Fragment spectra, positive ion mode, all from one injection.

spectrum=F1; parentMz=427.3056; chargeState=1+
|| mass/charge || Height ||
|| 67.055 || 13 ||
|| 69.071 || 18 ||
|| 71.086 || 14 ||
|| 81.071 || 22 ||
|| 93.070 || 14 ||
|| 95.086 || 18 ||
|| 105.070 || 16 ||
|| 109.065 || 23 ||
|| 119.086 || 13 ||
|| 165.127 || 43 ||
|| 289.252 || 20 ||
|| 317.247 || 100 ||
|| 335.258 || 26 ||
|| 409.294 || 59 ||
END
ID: Ion C24H43O6+, likely [M+H]+ of C24H42O6; structure open. CE 27.5.

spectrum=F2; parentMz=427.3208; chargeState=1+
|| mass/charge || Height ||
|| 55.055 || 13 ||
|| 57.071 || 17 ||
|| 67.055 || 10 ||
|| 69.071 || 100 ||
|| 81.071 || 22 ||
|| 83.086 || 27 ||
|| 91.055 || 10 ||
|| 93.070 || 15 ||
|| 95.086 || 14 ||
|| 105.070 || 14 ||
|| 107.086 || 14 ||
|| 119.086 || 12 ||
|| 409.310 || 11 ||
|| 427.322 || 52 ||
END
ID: Ion formula C28H43O3+; adduct and structure open. Class: Steroids and steroid derivatives. CE 27.5.

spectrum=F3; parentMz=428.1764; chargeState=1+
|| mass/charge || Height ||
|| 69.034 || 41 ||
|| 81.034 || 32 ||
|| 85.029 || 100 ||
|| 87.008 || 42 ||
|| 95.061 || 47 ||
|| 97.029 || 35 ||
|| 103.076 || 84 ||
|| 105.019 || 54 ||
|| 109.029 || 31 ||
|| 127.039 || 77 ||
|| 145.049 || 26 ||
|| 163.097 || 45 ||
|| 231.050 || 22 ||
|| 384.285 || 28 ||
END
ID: Ion C16H30NO12+, likely [M+NH4]+ of C16H26O12; structure open. CE 27.5.

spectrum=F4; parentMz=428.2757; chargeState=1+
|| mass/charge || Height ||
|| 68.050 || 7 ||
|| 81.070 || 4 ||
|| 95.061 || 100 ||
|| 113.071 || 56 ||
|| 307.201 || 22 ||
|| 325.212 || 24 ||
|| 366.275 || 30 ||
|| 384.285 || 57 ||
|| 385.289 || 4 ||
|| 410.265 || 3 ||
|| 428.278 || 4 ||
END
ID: Tentative composition C21H38N3O6+. CE 27.5.

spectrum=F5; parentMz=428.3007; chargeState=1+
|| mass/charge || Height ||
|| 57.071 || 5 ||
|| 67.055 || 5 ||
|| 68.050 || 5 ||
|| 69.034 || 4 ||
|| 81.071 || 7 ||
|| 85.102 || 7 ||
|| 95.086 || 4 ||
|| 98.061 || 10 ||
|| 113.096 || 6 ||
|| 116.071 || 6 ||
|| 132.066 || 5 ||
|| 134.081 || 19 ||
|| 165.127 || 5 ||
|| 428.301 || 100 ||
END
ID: Ion formula C23H42NO6+; adduct and structure open. CE 27.5.

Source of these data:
Source given for the study: Rostellularia procumbens
Mass spectrometer: Q Exactive
Project: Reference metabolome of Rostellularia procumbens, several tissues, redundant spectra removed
